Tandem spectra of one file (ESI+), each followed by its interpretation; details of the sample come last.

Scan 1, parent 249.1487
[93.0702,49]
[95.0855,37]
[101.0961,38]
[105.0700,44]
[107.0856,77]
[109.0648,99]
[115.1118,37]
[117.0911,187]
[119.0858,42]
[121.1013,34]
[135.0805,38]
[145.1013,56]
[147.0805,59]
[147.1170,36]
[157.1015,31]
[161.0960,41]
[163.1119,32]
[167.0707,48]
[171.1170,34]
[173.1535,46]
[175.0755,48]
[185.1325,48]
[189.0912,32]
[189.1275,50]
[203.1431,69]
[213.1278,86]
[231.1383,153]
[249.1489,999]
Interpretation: Ion C15H21O3+, likely [M+H]+ of C15H20O3; structure open. Class: Prenol lipids. Estimated probability 0.76. Elutes at 8.1 min.
Assigned peaks: m/z 93.0702 C7H9+; m/z 95.0855 C7H11+; m/z 101.0961 C6H13O+; m/z 105.0700 C8H9+; m/z 107.0856 C8H11+; m/z 109.0648 C7H9O+; m/z 115.1118 C7H15O+; m/z 117.0911 C6H13O2+; m/z 119.0858 C9H11+; m/z 121.1013 C9H13+; m/z 135.0805 C9H11O+; m/z 145.1013 C11H13+; m/z 147.0805 C10H11O+; m/z 147.1170 C11H15+; m/z 157.1015 C12H13+ (loss of C3H8O3); m/z 161.0960 C11H13O+ (loss of C4H8O2); m/z 163.1119 C11H15O+ (loss of C4H6O2); m/z 167.0707 C9H11O3+ (loss of C6H10); m/z 171.1170 C13H15+ (loss of C2H6O3); m/z 175.0755 C11H11O2+ (loss of C4H10O); m/z 185.1325 C14H17+ (loss of CH2O2 + H2O); m/z 189.0912 C12H13O2+ (loss of C3H8O); m/z 189.1275 C13H17O+ (loss of C2H4O2); m/z 203.1431 C14H19O+ (loss of CH2O2); m/z 213.1278 C15H17O+ (loss of 2 H2O); m/z 231.1383 C15H19O2+ (loss of H2O); m/z 249.1489 C15H21O3+ (precursor)

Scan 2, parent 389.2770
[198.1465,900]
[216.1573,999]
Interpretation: No annotation. Elutes at 8.0 min.

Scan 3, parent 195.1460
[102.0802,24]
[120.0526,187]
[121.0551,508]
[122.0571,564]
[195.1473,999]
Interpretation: Not annotated. Elutes at 8.0 min.

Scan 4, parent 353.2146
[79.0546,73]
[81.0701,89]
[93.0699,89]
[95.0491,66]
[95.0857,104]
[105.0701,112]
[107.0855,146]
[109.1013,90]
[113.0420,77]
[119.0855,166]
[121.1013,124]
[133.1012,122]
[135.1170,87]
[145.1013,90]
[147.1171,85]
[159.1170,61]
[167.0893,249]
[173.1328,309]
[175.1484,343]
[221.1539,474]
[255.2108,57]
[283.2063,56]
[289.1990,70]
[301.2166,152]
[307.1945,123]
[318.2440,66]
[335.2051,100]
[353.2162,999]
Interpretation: Ion C20H33O3S+, likely [M+H]+ of C20H32O3S; structure open. Estimated probability 0.93. Elutes at 8.0 min.
Assigned peaks: m/z 79.0546 C6H7+; m/z 81.0701 C6H9+; m/z 93.0699 C7H9+; m/z 95.0491 C6H7O+; m/z 95.0857 C7H11+; m/z 105.0701 C8H9+; m/z 107.0855 C8H11+; m/z 109.1013 C8H13+; m/z 113.0420 C6H9S+; m/z 119.0855 C9H11+; m/z 121.1013 C9H13+; m/z 133.1012 C10H13+; m/z 135.1170 C10H15+; m/z 145.1013 C11H13+; m/z 147.1171 C11H15+; m/z 159.1170 C12H15+; m/z 167.0893 C10H15S+; m/z 173.1328 C13H17+; m/z 175.1484 C13H19+; m/z 221.1539 C14H21O2+; m/z 255.2108 C19H27+ (loss of CH6O3S); m/z 283.2063 C20H27O+ (loss of H6O2S); m/z 289.1990 C19H29S+ (loss of CH2O2 + H2O); m/z 301.2166 C20H29O2+ (loss of H4OS); m/z 335.2051 C20H31O2S+ (loss of H2O); m/z 353.2162 C20H33O3S+ (precursor)

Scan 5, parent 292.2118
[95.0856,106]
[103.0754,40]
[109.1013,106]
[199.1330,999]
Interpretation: Ion formula C14H30NO5+; adduct and structure open. Class: Fatty Acyls. Estimated probability 0.97. Elutes at 8.1 min.
Assigned peaks: m/z 95.0856 C7H11+; m/z 103.0754 C5H11O2+; m/z 109.1013 C8H13+; m/z 199.1330 C11H19O3+ (loss of C3H11NO2)

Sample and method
Source given for the study: environmental samples
Mass spectrometer: Q Exactive
Study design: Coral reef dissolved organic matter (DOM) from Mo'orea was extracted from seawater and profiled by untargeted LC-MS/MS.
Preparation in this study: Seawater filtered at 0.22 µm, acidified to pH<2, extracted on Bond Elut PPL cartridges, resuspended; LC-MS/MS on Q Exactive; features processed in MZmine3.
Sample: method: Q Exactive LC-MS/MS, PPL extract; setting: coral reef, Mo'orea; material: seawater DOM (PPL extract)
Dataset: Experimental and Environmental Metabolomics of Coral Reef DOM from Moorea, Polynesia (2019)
